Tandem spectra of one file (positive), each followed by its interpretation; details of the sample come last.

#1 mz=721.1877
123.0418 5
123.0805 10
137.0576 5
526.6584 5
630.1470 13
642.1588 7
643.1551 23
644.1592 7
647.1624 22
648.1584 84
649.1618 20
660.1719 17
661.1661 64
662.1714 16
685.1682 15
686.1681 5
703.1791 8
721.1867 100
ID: Ion C25H31F2N8O15+; neutral C25H30F2N8O15, RDBE 14; structure open. RT 6.0 min.
Fragment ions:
m/z 123.0805 C8H11O+
m/z 642.1588 C24H26F2N7O12+ (CH5NO3 lost)
m/z 648.1584 C24H28F2N5O14+ (CH3N3O lost)
m/z 660.1719 C24H28F2N7O13+ (CH3NO2 lost)
m/z 661.1661 C23H27F2N8O13+ (C2H4O2 lost)
m/z 685.1682 C25H27F2N8O13+ (2 H2O lost)
m/z 686.1681 C25H29FN7O15+ (H2FN lost)
m/z 703.1791 C25H29F2N8O14+ (H2O lost)
m/z 721.1867 C25H31F2N8O15+ precursor

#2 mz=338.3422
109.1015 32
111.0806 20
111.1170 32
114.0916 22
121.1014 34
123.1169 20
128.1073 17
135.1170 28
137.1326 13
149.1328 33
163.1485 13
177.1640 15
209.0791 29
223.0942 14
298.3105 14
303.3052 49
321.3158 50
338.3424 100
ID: [M+H]+ of C22H43NO. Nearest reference: FA 22:1 amide; the fit is partial. Double-bond position and branching are not determined. (fatty acid amide). RT 8.6 min.
Fragment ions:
m/z 109.1015 C8H13+
m/z 111.1170 C8H15+
m/z 114.0916 C6H12NO+
m/z 121.1014 C9H13+
m/z 123.1169 C9H15+
m/z 128.1073 C7H14NO+
m/z 135.1170 C10H15+
m/z 137.1326 C10H17+
m/z 149.1328 C11H17+
m/z 163.1485 C12H19+
m/z 177.1640 C13H21+
m/z 303.3052 C22H39+ (H2O + NH3 lost)
m/z 321.3158 C22H41O+ (NH3 lost)
m/z 338.3424 C22H44NO+ precursor

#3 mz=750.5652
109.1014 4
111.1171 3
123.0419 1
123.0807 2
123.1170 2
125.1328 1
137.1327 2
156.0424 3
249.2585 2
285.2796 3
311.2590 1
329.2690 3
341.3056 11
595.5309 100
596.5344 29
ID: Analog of PC 30:0; mass difference +44.0262, +C2H4O. Ion C40H81NO9P+, neutral C40H80NO9P. The link is tentative. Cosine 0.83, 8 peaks. RT 8.5 min.
Fragment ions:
m/z 109.1014 C8H13+
m/z 111.1171 C8H15+
m/z 123.1170 C9H15+
m/z 125.1328 C9H17+
m/z 137.1327 C10H17+
m/z 156.0424 C3H11NO4P+
m/z 595.5309 C37H71O5+

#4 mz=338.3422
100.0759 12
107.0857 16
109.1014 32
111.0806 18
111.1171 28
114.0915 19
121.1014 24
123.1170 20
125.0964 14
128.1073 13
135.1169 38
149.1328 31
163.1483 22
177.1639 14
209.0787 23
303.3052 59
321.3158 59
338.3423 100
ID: Tentative: FA 22:1 amide (C22H43NO, [M+H]+). The chain is known only by its carbons and double bonds. Belongs to fatty acid amide. RT 8.5 min.
Fragment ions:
m/z 109.1014 C8H13+
m/z 111.1171 C8H15+
m/z 114.0915 C6H12NO+
m/z 121.1014 C9H13+
m/z 123.1170 C9H15+
m/z 128.1073 C7H14NO+
m/z 135.1169 C10H15+
m/z 149.1328 C11H17+
m/z 163.1483 C12H19+
m/z 177.1639 C13H21+
m/z 303.3052 C22H39+ (H2O + NH3 lost)
m/z 321.3158 C22H41O+ (NH3 lost)
m/z 338.3423 C22H44NO+ precursor

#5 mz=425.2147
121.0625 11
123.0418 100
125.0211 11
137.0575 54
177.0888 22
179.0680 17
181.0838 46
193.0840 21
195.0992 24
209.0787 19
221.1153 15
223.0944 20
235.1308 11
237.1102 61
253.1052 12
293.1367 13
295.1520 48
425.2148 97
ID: Ion C20H34NaO8+, likely [M+Na]+ of C20H34O8; structure open. Estimated probability 0.91. RT 9.9 min.
Fragment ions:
m/z 121.0625 C6H10NaO+
m/z 123.0418 C5H8NaO2+
m/z 125.0211 C4H6NaO3+
m/z 137.0575 C6H10NaO2+
m/z 177.0888 C9H14NaO2+
m/z 179.0680 C8H12NaO3+
m/z 181.0838 C8H14NaO3+
m/z 193.0840 C9H14NaO3+
m/z 195.0992 C9H16NaO3+
m/z 209.0787 C9H14NaO4+
m/z 221.1153 C11H18NaO3+
m/z 223.0944 C10H16NaO4+
m/z 235.1308 C12H20NaO3+
m/z 237.1102 C11H18NaO4+
m/z 253.1052 C11H18NaO5+
m/z 293.1367 C14H22NaO5+
m/z 295.1520 C14H24NaO5+
m/z 425.2148 C20H34NaO8+ precursor

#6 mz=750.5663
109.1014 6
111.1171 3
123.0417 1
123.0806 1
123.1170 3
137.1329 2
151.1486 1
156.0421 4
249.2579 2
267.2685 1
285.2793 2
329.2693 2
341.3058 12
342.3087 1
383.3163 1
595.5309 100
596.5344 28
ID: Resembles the [M+H]+ spectrum of PC 30:0 (m/z 706.5381); the precursor differs by +C2H4O. Ion C40H81NO9P+, neutral C40H80NO9P. The formula is firmer than the structure. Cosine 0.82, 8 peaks. RT 8.4 min.
Fragment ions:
m/z 109.1014 C8H13+
m/z 111.1171 C8H15+
m/z 123.1170 C9H15+
m/z 137.1329 C10H17+
m/z 151.1486 C11H19+
m/z 156.0421 C3H11NO4P+
m/z 595.5309 C37H71O5+

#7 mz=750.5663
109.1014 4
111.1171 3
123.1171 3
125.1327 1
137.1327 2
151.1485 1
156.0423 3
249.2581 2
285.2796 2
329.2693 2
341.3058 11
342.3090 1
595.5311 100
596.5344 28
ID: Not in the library, but it fragments like PC 30:0 offset by +44.0262 = +C2H4O. That gives C40H80NO9P ([M+H]+). Treat the relationship as a lead only. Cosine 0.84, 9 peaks. RT 10.9 min.
Fragment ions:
m/z 109.1014 C8H13+
m/z 111.1171 C8H15+
m/z 123.1171 C9H15+
m/z 125.1327 C9H17+
m/z 137.1327 C10H17+
m/z 151.1485 C11H19+
m/z 156.0423 C3H11NO4P+
m/z 595.5311 C37H71O5+

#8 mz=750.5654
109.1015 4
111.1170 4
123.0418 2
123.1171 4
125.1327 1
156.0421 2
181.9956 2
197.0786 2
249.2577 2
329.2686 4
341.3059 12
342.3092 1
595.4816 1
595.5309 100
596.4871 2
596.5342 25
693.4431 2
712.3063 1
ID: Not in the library, but it fragments like PC 30:0 offset by +44.0262 = +C2H4O. Ion C40H81NO9P+, neutral C40H80NO9P. The link is tentative. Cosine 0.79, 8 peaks. RT 10.7 min.
Fragment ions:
m/z 109.1015 C8H13+
m/z 111.1170 C8H15+
m/z 123.1171 C9H15+
m/z 125.1327 C9H17+
m/z 156.0421 C3H11NO4P+
m/z 595.5309 C37H71O5+

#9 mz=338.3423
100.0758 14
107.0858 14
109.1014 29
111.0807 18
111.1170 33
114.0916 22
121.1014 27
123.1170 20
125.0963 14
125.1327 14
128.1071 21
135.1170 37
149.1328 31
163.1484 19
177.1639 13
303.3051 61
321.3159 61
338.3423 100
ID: Ion C22H44NO+, likely [M+H]+ of C22H43NO; structure open. Likely class: Fatty Acyls. Estimated probability 0.95. RT 8.9 min.
Fragment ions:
m/z 100.0758 C5H10NO+
m/z 107.0858 C8H11+
m/z 109.1014 C8H13+
m/z 111.0807 C7H11O+
m/z 111.1170 C8H15+
m/z 114.0916 C6H12NO+
m/z 121.1014 C9H13+
m/z 123.1170 C9H15+
m/z 125.0963 C8H13O+
m/z 125.1327 C9H17+
m/z 128.1071 C7H14NO+
m/z 135.1170 C10H15+
m/z 149.1328 C11H17+
m/z 163.1484 C12H19+
m/z 177.1639 C13H21+
m/z 303.3051 C22H39+ (H2O + NH3 lost)
m/z 321.3159 C22H41O+ (NH3 lost)
m/z 338.3423 C22H44NO+ precursor

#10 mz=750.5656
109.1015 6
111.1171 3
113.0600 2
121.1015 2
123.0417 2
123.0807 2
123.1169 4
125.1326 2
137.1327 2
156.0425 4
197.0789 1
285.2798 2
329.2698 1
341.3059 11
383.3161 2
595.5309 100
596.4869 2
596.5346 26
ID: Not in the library, but it fragments like PC 30:0 offset by +44.0262 = +C2H4O. Formula C40H80NO9P, [M+H]+. Treat the relationship as a lead only. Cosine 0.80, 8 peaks. RT 8.0 min.
Fragment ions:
m/z 109.1015 C8H13+
m/z 111.1171 C8H15+
m/z 123.1169 C9H15+
m/z 125.1326 C9H17+
m/z 137.1327 C10H17+
m/z 156.0425 C3H11NO4P+
m/z 595.5309 C37H71O5+

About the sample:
Source: Streptomyces sp.
MS platform: Q Exactive
Study design: Culture extracts of about 100 Streptomyces strains grown on ISP-2 agar medium were profiled by untargeted LC-MS/MS to expand public MS/MS data on actinomycete natural products. The design is a survey of many strains, with no treatment comparison.
Material: culture extract
Method: C18 reversed phase, positive mode DDA, Q Exactive
Time: 14 days
Extract: methanol
Medium: ISP-2 agar
Title: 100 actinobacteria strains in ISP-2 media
